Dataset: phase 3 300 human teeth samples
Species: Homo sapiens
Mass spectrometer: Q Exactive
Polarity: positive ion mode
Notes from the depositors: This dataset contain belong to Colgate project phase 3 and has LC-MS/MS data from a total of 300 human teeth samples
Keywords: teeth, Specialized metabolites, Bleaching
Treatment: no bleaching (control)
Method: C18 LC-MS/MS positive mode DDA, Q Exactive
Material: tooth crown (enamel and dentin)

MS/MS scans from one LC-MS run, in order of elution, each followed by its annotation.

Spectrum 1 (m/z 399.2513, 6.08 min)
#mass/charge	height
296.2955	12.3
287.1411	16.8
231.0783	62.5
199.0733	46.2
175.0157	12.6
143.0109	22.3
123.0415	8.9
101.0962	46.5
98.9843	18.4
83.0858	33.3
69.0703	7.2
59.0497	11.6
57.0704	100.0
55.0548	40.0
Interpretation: [M+H]+ of C18H39O7P. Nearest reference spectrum Tri(butoxyethyl)phosphate, CCCCOCCOP(=O)(OCCOCCCC)OCCOCCCC; the fit is partial, so an isomer is as likely. Class: Organic acids and derivatives / Organic phosphoric acids and derivatives.
Peaks:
- 199.0733: C6H16O5P+
- 143.0109: C2H8O5P+
- 101.0962: C6H13O+
- 98.9843: H4O4P+
- 83.0858: C6H11+
- 59.0497: C3H7O+
- 57.0704: C4H9+
- 55.0548: C4H7+

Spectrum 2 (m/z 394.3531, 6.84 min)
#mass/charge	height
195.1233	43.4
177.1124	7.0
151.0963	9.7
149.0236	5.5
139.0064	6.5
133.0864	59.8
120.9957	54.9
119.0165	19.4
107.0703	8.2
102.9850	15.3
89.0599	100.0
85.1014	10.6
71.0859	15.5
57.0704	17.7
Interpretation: C21H48NO5+; most likely C21H44O5 as [M+NH4]+. No structure assigned. Class: Organooxygen compounds. (p = 0.91).
Peaks:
- 195.1233: C8H19O5+ loss of C13H29N
- 151.0963: C6H15O4+
- 107.0703: C4H11O3+
- 85.1014: C6H13+
- 71.0859: C5H11+
- 57.0704: C4H9+
Structure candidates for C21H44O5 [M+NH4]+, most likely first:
- 2-[2-[2-(2-tridecoxyethoxy)ethoxy]ethoxy]ethanol, CCCCCCCCCCCCCOCCOCCOCCOCCO: 0.13
- 2-[2-[2-(2-tridecan-7-yloxyethoxy)ethoxy]ethoxy]ethanol, CCCCCCC(CCCCCC)OCCOCCOCCOCCO: 0.06
- CCCCCCCCCCCC(C)OCCOCCOCCOCCO (in silico): 0.04
- other: 0.77

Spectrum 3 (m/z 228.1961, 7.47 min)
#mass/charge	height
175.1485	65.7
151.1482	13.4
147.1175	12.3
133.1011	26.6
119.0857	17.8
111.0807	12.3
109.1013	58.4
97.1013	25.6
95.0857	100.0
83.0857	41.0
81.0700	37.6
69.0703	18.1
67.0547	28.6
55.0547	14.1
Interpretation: Ion formula C13H26NO2+; adduct and structure open. Class: Fatty Acyls. (p = 1.00).
Peaks:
- 175.1485: C13H19+ loss of 2 H2O + NH3
- 151.1482: C11H19+ loss of C2H7NO2
- 147.1175: C11H15+ loss of C2H11NO2
- 133.1011: C10H13+ loss of C3H13NO2
- 119.0857: C9H11+ loss of C4H15NO2
- 111.0807: C7H11O+ loss of C6H15NO
- 109.1013: C8H13+ loss of C5H13NO2
- 97.1013: C7H13+ loss of C6H13NO2
- 95.0857: C7H11+ loss of C6H15NO2
- 83.0857: C6H11+ loss of C7H15NO2
- 81.0700: C6H9+ loss of C7H17NO2
- 69.0703: C5H9+ loss of C8H17NO2
- 67.0547: C5H7+ loss of C8H19NO2
- 55.0547: C4H7+ loss of C9H19NO2

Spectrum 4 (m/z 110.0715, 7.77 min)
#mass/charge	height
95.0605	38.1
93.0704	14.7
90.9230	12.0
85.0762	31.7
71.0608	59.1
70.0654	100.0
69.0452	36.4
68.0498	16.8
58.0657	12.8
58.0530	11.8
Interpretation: Ion formula C5H8N3+; adduct and structure open. (p = 1.00).
Peaks:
- 71.0608: C3H7N2+ loss of C2HN
- 70.0654: C4H8N+ loss of CN2
- 69.0452: C3H5N2+ loss of C2H3N
- 68.0498: C4H6N+ loss of CH2N2

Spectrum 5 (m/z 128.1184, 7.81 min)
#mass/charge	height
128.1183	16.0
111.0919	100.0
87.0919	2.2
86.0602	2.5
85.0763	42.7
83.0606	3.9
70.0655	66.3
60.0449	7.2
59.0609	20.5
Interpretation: Ion formula C6H14N3+; adduct and structure open. (p = 1.00).
Peaks:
- 128.1183: C6H14N3+ precursor
- 111.0919: C6H11N2+ loss of NH3
- 85.0763: C4H9N2+ loss of C2H5N
- 70.0655: C4H8N+ loss of C2H6N2
- 59.0609: C2H7N2+ loss of C4H7N
Structure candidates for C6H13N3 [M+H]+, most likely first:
- 2-(2-methyl-4,5-dihydroimidazol-1-yl)ethanamine, CC1=NCCN1CCN: 0.10
- other: 0.90

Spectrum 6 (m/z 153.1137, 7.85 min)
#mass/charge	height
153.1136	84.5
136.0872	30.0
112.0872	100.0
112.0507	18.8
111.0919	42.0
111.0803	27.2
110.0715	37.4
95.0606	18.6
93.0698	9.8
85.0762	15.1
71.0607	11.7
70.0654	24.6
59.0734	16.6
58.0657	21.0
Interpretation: Ion formula C7H13N4+; adduct and structure open. (p = 1.00).
Peaks:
- 153.1136: C7H13N4+ precursor
- 136.0872: C7H10N3+ loss of NH3
- 112.0872: C5H10N3+ loss of C2H3N
- 111.0919: C6H11N2+ loss of CH2N2
- 110.0715: C5H8N3+ loss of C2H5N
- 95.0606: C5H7N2+ loss of C2H6N2
- 85.0762: C4H9N2+ loss of C3H4N2
- 71.0607: C3H7N2+ loss of C4H6N2
- 70.0654: C4H8N+ loss of C3H5N3
- 58.0657: C3H8N+ loss of C4H5N3

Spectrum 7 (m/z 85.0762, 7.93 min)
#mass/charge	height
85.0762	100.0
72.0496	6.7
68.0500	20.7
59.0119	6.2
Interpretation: C4H9N2+; most likely C4H8N2 as [M+H]+. No structure assigned. (p = 0.92).
Peaks:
- 85.0762: C4H9N2+ precursor
- 68.0500: C4H6N+ loss of NH3

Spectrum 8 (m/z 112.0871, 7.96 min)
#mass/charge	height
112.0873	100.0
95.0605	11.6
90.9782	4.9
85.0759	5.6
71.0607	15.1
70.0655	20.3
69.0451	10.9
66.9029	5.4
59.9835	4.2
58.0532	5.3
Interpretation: Ion formula C5H10N3+; adduct and structure open. (p = 1.00).
Peaks:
- 112.0873: C5H10N3+ precursor
- 95.0605: C5H7N2+ loss of NH3
- 85.0759: C4H9N2+ loss of HCN
- 71.0607: C3H7N2+ loss of C2H3N
- 70.0655: C4H8N+ loss of CH2N2
- 69.0451: C3H5N2+ loss of C2H5N

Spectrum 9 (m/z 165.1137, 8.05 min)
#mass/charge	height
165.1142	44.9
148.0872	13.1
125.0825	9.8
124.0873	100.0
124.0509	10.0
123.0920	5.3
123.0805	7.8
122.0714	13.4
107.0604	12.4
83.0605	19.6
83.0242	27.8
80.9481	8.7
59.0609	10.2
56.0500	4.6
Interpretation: Ion formula C8H13N4+; adduct and structure open. (p = 1.00).
Peaks:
- 165.1142: C8H13N4+ precursor
- 148.0872: C8H10N3+ loss of NH3
- 125.0825: C5H9N4+ loss of C3H4
- 124.0873: C6H10N3+ loss of C2H3N
- 123.0920: C7H11N2+ loss of CH2N2
- 122.0714: C6H8N3+ loss of C2H5N
- 107.0604: C6H7N2+ loss of C2H6N2
- 83.0605: C4H7N2+ loss of C4H6N2
- 59.0609: C2H7N2+ loss of C6H6N2
- 56.0500: C3H6N+ loss of C5H7N3

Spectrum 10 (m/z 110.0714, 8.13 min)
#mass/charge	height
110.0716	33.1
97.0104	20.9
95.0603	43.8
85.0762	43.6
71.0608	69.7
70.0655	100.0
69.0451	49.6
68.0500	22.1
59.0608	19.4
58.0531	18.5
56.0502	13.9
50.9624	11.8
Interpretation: Ion formula C5H8N3+; adduct and structure open. (p = 1.00).
Peaks:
- 110.0716: C5H8N3+ precursor
- 71.0608: C3H7N2+ loss of C2HN
- 70.0655: C4H8N+ loss of CN2
- 69.0451: C3H5N2+ loss of C2H3N
- 68.0500: C4H6N+ loss of CH2N2
- 56.0502: C3H6N+ loss of C2H2N2

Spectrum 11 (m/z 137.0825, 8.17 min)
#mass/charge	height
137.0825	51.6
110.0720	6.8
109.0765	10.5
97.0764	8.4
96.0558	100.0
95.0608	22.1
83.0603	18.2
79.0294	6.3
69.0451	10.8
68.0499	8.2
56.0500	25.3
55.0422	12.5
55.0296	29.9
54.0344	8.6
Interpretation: Ion formula C6H9N4+; adduct and structure open. (p = 0.99).
Peaks:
- 137.0825: C6H9N4+ precursor
- 110.0720: C5H8N3+ loss of HCN
- 97.0764: C5H9N2+ loss of CN2
- 96.0558: C4H6N3+ loss of C2H3N
- 95.0608: C5H7N2+ loss of CH2N2
- 83.0603: C4H7N2+ loss of C2H2N2
- 79.0294: C4H3N2+ loss of C2H6N2
- 69.0451: C3H5N2+ loss of C3H4N2
- 68.0499: C4H6N+ loss of C2H3N3
- 56.0500: C3H6N+ loss of C3H3N3
- 55.0296: C2H3N2+ loss of C4H6N2
- 54.0344: C3H4N+ loss of C3H5N3

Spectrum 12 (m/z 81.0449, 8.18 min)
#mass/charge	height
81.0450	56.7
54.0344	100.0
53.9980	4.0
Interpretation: Ion formula C4H5N2+; adduct and structure open. May be an in-source fragment. (p = 0.99).
Peaks:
- 81.0450: C4H5N2+ precursor
- 54.0344: C3H4N+ loss of HCN

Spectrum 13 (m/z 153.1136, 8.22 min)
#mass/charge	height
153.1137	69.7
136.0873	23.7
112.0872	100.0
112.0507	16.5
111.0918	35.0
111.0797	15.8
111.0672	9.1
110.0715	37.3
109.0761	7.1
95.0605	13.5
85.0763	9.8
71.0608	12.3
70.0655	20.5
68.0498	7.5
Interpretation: Ion formula C7H13N4+; adduct and structure open. (p = 0.98).
Peaks:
- 153.1137: C7H13N4+ precursor
- 136.0873: C7H10N3+ loss of NH3
- 112.0872: C5H10N3+ loss of C2H3N
- 111.0918: C6H11N2+ loss of CH2N2
- 111.0672: C4H7N4+ loss of C3H6
- 110.0715: C5H8N3+ loss of C2H5N
- 109.0761: C6H9N2+ loss of CH4N2
- 95.0605: C5H7N2+ loss of C2H6N2
- 85.0763: C4H9N2+ loss of C3H4N2
- 71.0608: C3H7N2+ loss of C4H6N2
- 70.0655: C4H8N+ loss of C3H5N3
- 68.0498: C4H6N+ loss of C3H7N3

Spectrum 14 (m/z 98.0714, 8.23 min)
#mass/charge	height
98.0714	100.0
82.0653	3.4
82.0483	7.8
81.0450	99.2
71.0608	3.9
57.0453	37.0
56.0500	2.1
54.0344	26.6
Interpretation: Ion formula C4H8N3+; adduct and structure open. (p = 1.00).
Peaks:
- 98.0714: C4H8N3+ precursor
- 81.0450: C4H5N2+ loss of NH3
- 57.0453: C2H5N2+ loss of C2H3N
- 54.0344: C3H4N+ loss of CH4N2

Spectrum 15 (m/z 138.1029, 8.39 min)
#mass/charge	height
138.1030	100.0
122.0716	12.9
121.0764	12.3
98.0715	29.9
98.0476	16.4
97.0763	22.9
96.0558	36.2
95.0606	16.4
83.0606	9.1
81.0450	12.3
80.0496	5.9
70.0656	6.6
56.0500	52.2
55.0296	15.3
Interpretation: Ion formula C7H12N3+; adduct and structure open. (p = 0.99).
Peaks:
- 138.1030: C7H12N3+ precursor
- 122.0716: C6H8N3+ loss of CH4
- 121.0764: C7H9N2+ loss of NH3
- 98.0715: C4H8N3+ loss of C3H4
- 97.0763: C5H9N2+ loss of C2H3N
- 96.0558: C4H6N3+ loss of C3H6
- 95.0606: C5H7N2+ loss of C2H5N
- 83.0606: C4H7N2+ loss of C3H5N
- 81.0450: C4H5N2+ loss of C3H7N
- 80.0496: C5H6N+ loss of C2H6N2
- 70.0656: C4H8N+ loss of C3H4N2
- 56.0500: C3H6N+ loss of C4H6N2
- 55.0296: C2H3N2+ loss of C5H9N

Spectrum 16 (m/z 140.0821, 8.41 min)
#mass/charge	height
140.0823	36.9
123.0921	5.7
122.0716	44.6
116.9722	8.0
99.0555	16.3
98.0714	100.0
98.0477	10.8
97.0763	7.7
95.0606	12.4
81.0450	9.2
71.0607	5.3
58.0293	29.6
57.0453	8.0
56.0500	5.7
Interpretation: C6H10N3O+; most likely C6H9N3O as [M+H]+. No structure assigned. (p = 0.85).
Peaks:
- 140.0823: C6H10N3O+ precursor
- 122.0716: C6H8N3+ loss of H2O
- 99.0555: C4H7N2O+ loss of C2H3N
- 98.0714: C4H8N3+ loss of C2H2O
- 97.0763: C5H9N2+ loss of HNCO
- 95.0606: C5H7N2+ loss of CH3NO
- 81.0450: C4H5N2+ loss of C2H5NO
- 71.0607: C3H7N2+ loss of C3H3NO
- 58.0293: C2H4NO+ loss of C4H6N2
- 57.0453: C2H5N2+ loss of C4H5NO
- 56.0500: C3H6N+ loss of C3H4N2O

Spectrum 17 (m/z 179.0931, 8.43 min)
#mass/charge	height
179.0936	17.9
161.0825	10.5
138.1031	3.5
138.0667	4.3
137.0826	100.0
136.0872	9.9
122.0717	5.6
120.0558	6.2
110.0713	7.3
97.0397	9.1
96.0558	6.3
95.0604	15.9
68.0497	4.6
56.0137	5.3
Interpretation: Ion formula C8H11N4O+; adduct and structure open. (p = 1.00).
Peaks:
- 179.0936: C8H11N4O+ precursor
- 161.0825: C8H9N4+ loss of H2O
- 138.0667: C6H8N3O+ loss of C2H3N
- 137.0826: C6H9N4+ loss of C2H2O
- 136.0872: C7H10N3+ loss of HNCO
- 122.0717: C6H8N3+ loss of C2H3NO
- 120.0558: C6H6N3+ loss of C2H5NO
- 110.0713: C5H8N3+ loss of C3H3NO
- 97.0397: C4H5N2O+ loss of C4H6N2
- 96.0558: C4H6N3+ loss of C4H5NO
- 95.0604: C5H7N2+ loss of C3H4N2O
- 68.0497: C4H6N+ loss of C4H5N3O
- 56.0137: C2H2NO+ loss of C6H9N3

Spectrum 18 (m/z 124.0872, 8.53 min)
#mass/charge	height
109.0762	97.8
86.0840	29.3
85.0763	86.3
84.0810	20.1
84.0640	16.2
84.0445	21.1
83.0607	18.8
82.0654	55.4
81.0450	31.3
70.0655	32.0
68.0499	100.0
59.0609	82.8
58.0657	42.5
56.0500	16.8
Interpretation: Ion formula C6H10N3+; adduct and structure open. (p = 0.92).
Peaks:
- 85.0763: C4H9N2+ loss of C2HN
- 84.0810: C5H10N+ loss of CN2
- 83.0607: C4H7N2+ loss of C2H3N
- 82.0654: C5H8N+ loss of CH2N2
- 81.0450: C4H5N2+ loss of C2H5N
- 70.0655: C4H8N+ loss of C2H2N2
- 68.0499: C4H6N+ loss of C2H4N2
- 59.0609: C2H7N2+ loss of C4H3N
- 58.0657: C3H8N+ loss of C3H2N2
- 56.0500: C3H6N+ loss of C3H4N2

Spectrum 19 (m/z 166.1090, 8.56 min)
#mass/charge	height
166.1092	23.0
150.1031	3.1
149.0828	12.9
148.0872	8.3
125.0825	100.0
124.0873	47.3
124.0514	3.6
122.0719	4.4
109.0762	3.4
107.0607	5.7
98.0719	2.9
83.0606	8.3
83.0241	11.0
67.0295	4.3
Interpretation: Ion formula C7H12N5+; adduct and structure open. (p = 1.00).
Peaks:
- 166.1092: C7H12N5+ precursor
- 149.0828: C7H9N4+ loss of NH3
- 125.0825: C5H9N4+ loss of C2H3N
- 124.0873: C6H10N3+ loss of CH2N2
- 122.0719: C6H8N3+ loss of CH4N2
- 107.0607: C6H7N2+ loss of CH5N3
- 83.0606: C4H7N2+ loss of C3H5N3
- 67.0295: C3H3N2+ loss of C4H9N3

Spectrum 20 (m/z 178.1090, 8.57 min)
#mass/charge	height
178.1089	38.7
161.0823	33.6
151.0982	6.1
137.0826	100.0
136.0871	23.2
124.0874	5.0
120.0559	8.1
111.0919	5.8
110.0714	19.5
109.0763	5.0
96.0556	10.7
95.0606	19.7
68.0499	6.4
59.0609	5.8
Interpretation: Ion formula C8H12N5+; adduct and structure open. (p = 1.00).
Peaks:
- 178.1089: C8H12N5+ precursor
- 161.0823: C8H9N4+ loss of NH3
- 151.0982: C7H11N4+ loss of HCN
- 137.0826: C6H9N4+ loss of C2H3N
- 136.0871: C7H10N3+ loss of CH2N2
- 124.0874: C6H10N3+ loss of C2H2N2
- 120.0559: C6H6N3+ loss of C2H6N2
- 111.0919: C6H11N2+ loss of C2HN3
- 110.0714: C5H8N3+ loss of C3H4N2
- 109.0763: C6H9N2+ loss of C2H3N3
- 96.0556: C4H6N3+ loss of C4H6N2
- 95.0606: C5H7N2+ loss of C3H5N3
- 68.0499: C4H6N+ loss of C4H6N4
- 59.0609: C2H7N2+ loss of C6H5N3

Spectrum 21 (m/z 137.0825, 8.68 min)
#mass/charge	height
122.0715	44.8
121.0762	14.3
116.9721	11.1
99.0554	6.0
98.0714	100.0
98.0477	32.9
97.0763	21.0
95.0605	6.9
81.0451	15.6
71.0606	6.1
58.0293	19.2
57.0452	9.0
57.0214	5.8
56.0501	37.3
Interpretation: Ion formula C6H9N4+; adduct and structure open. (p = 0.99).
Peaks:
- 98.0714: C4H8N3+ loss of C2HN
- 97.0763: C5H9N2+ loss of CN2
- 95.0605: C5H7N2+ loss of CH2N2
- 81.0451: C4H5N2+ loss of C2H4N2
- 71.0606: C3H7N2+ loss of C3H2N2
- 57.0452: C2H5N2+ loss of C4H4N2
- 56.0501: C3H6N+ loss of C3H3N3

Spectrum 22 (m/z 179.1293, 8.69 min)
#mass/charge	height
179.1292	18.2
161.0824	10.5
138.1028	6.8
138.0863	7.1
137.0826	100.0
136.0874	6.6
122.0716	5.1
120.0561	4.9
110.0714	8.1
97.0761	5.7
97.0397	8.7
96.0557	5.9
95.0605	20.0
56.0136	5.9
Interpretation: Ion formula C9H15N4+; adduct and structure open. (p = 1.00).
Peaks:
- 179.1292: C9H15N4+ precursor
- 138.1028: C7H12N3+ loss of C2H3N
- 137.0826: C6H9N4+ loss of C3H6
- 136.0874: C7H10N3+ loss of C2H5N
- 122.0716: C6H8N3+ loss of C3H7N
- 120.0561: C6H6N3+ loss of C3H9N
- 110.0714: C5H8N3+ loss of C4H7N
- 97.0761: C5H9N2+ loss of C4H6N2
- 96.0557: C4H6N3+ loss of C5H9N
- 95.0605: C5H7N2+ loss of C4H8N2

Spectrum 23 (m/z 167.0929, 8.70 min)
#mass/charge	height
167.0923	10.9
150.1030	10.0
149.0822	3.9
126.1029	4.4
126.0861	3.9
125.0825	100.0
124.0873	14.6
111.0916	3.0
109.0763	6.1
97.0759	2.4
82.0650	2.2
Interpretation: Ion formula C7H11N4O+; adduct and structure open. Class: Organonitrogen compounds. (p = 0.98).
Peaks:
- 167.0923: C7H11N4O+ precursor
- 125.0825: C5H9N4+ loss of C2H2O
- 124.0873: C6H10N3+ loss of HNCO
- 109.0763: C6H9N2+ loss of CH2N2O

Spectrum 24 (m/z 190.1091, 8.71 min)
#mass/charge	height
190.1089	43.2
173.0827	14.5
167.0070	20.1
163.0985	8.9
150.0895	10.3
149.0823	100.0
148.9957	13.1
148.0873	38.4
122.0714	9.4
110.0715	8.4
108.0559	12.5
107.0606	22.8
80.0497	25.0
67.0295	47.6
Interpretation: Ion formula C9H12N5+; adduct and structure open. (p = 1.00).
Peaks:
- 190.1089: C9H12N5+ precursor
- 173.0827: C9H9N4+ loss of NH3
- 163.0985: C8H11N4+ loss of HCN
- 149.0823: C7H9N4+ loss of C2H3N
- 148.0873: C8H10N3+ loss of CH2N2
- 122.0714: C6H8N3+ loss of C3H4N2
- 110.0715: C5H8N3+ loss of C4H4N2
- 108.0559: C5H6N3+ loss of C4H6N2
- 107.0606: C6H7N2+ loss of C3H5N3
- 80.0497: C5H6N+ loss of C4H6N4
- 67.0295: C3H3N2+ loss of C6H9N3

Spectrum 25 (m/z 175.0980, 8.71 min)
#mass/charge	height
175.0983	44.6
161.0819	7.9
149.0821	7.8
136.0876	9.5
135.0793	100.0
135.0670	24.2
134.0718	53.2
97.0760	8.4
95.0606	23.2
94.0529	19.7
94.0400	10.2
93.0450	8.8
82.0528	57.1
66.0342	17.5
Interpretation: Ion formula C9H11N4+; adduct and structure open. (p = 1.00).
Peaks:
- 175.0983: C9H11N4+ precursor
- 161.0819: C8H9N4+ loss of CH2
- 149.0821: C7H9N4+ loss of C2H2
- 136.0876: C7H10N3+ loss of C2HN
- 135.0793: C7H9N3+•
- 135.0670: C6H7N4+ loss of C3H4
- 134.0718: C7H8N3+ loss of C2H3N
- 97.0760: C5H9N2+ loss of C4H2N2
- 95.0606: C5H7N2+ loss of C4H4N2
- 94.0529: C5H6N2+•
- 94.0400: C4H4N3+ loss of C5H7N
- 93.0450: C5H5N2+ loss of C4H6N2
- 66.0342: C4H4N+ loss of C5H7N3

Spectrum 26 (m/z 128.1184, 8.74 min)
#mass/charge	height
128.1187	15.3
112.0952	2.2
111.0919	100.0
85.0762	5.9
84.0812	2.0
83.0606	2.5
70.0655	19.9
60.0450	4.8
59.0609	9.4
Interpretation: Ion formula C6H14N3+; adduct and structure open. (p = 1.00).
Peaks:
- 128.1187: C6H14N3+ precursor
- 111.0919: C6H11N2+ loss of NH3
- 85.0762: C4H9N2+ loss of C2H5N
- 70.0655: C4H8N+ loss of C2H6N2
- 59.0609: C2H7N2+ loss of C4H7N
Structure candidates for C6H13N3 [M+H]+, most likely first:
- (2-methyl-1,4,5,6-tetrahydropyrimidin-6-yl)methanamine, CC1=NCCC(CN)N1: 0.12
- 3-(3-aminopropylamino)propanenitrile, N#CCCNCCCN: 0.06
- other: 0.82

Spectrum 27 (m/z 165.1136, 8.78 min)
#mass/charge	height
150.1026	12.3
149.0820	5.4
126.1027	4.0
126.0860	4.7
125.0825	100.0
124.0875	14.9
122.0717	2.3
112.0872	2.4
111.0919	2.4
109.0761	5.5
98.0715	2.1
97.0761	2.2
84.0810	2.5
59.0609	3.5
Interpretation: Ion formula C8H13N4+; adduct and structure open. (p = 0.95).
Peaks:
- 149.0820: C7H9N4+ loss of CH4
- 126.1027: C6H12N3+ loss of C2HN
- 125.0825: C5H9N4+ loss of C3H4
- 124.0875: C6H10N3+ loss of C2H3N
- 109.0761: C6H9N2+ loss of C2H4N2

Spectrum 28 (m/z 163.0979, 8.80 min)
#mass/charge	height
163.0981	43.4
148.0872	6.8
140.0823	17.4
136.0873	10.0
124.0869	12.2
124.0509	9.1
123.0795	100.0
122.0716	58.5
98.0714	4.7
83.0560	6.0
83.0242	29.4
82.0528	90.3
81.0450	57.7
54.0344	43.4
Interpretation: Ion formula C8H11N4+; adduct and structure open. (p = 1.00).
Peaks:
- 163.0981: C8H11N4+ precursor
- 136.0873: C7H10N3+ loss of HCN
- 124.0869: C6H10N3+ loss of C2HN
- 123.0795: C6H9N3+•
- 122.0716: C6H8N3+ loss of C2H3N
- 98.0714: C4H8N3+ loss of C4H3N
- 81.0450: C4H5N2+ loss of C4H6N2
- 54.0344: C3H4N+ loss of C5H7N3

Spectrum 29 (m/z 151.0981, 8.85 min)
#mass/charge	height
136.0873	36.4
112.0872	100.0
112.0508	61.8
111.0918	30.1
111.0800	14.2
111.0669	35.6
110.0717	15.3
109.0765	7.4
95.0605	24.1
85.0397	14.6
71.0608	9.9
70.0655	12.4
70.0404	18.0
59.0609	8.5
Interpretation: Ion formula C7H11N4+; adduct and structure open. (p = 0.98).
Peaks:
- 112.0872: C5H10N3+ loss of C2HN
- 111.0918: C6H11N2+ loss of CN2
- 111.0669: C4H7N4+ loss of C3H4
- 110.0717: C5H8N3+ loss of C2H3N
- 109.0765: C6H9N2+ loss of CH2N2
- 95.0605: C5H7N2+ loss of C2H4N2
- 71.0608: C3H7N2+ loss of C4H4N2
- 70.0655: C4H8N+ loss of C3H3N3
- 59.0609: C2H7N2+ loss of C5H4N2

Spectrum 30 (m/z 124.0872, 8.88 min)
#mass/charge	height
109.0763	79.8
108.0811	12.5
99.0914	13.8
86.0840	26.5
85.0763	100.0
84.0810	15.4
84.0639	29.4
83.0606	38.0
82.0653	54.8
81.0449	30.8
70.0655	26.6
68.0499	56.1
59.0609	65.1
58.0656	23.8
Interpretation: Ion formula C6H10N3+; adduct and structure open. (p = 0.92).
Peaks:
- 85.0763: C4H9N2+ loss of C2HN
- 84.0810: C5H10N+ loss of CN2
- 83.0606: C4H7N2+ loss of C2H3N
- 82.0653: C5H8N+ loss of CH2N2
- 81.0449: C4H5N2+ loss of C2H5N
- 70.0655: C4H8N+ loss of C2H2N2
- 68.0499: C4H6N+ loss of C2H4N2
- 59.0609: C2H7N2+ loss of C4H3N
- 58.0656: C3H8N+ loss of C3H2N2

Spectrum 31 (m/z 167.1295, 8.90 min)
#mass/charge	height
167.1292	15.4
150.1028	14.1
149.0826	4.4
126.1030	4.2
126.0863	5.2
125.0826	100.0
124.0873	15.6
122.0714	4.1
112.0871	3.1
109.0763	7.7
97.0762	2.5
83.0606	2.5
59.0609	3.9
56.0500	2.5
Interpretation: Ion formula C8H15N4+; adduct and structure open. (p = 1.00).
Peaks:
- 167.1292: C8H15N4+ precursor
- 150.1028: C8H12N3+ loss of NH3
- 126.1030: C6H12N3+ loss of C2H3N
- 125.0826: C5H9N4+ loss of C3H6
- 124.0873: C6H10N3+ loss of C2H5N
- 122.0714: C6H8N3+ loss of C2H7N
- 109.0763: C6H9N2+ loss of C2H6N2

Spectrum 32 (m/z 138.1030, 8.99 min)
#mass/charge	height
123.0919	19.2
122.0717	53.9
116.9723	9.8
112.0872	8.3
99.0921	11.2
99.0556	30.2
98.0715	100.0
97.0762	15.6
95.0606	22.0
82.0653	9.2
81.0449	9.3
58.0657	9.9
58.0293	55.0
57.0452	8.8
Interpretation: Ion formula C7H12N3+; adduct and structure open. (p = 0.99).
Peaks:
- 122.0717: C6H8N3+ loss of CH4
- 112.0872: C5H10N3+ loss of C2H2
- 99.0921: C5H11N2+ loss of C2HN
- 98.0715: C4H8N3+ loss of C3H4
- 97.0762: C5H9N2+ loss of C2H3N
- 95.0606: C5H7N2+ loss of C2H5N
- 82.0653: C5H8N+ loss of C2H4N2
- 81.0449: C4H5N2+ loss of C3H7N
- 58.0657: C3H8N+ loss of C4H4N2
- 57.0452: C2H5N2+ loss of C5H7N

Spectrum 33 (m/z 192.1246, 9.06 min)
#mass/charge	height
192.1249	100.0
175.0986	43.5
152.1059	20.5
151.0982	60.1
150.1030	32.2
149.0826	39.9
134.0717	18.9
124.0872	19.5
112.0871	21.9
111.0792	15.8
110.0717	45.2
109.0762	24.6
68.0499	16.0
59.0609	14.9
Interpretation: Ion formula C9H14N5+; adduct and structure open. (p = 1.00).
Peaks:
- 192.1249: C9H14N5+ precursor
- 175.0986: C9H11N4+ loss of NH3
- 152.1059: C7H12N4+•
- 151.0982: C7H11N4+ loss of C2H3N
- 150.1030: C8H12N3+ loss of CH2N2
- 149.0826: C7H9N4+ loss of C2H5N
- 134.0717: C7H8N3+ loss of C2H6N2
- 124.0872: C6H10N3+ loss of C3H4N2
- 112.0871: C5H10N3+ loss of C4H4N2
- 110.0717: C5H8N3+ loss of C4H6N2
- 109.0762: C6H9N2+ loss of C3H5N3
- 68.0499: C4H6N+ loss of C5H8N4
- 59.0609: C2H7N2+ loss of C7H7N3
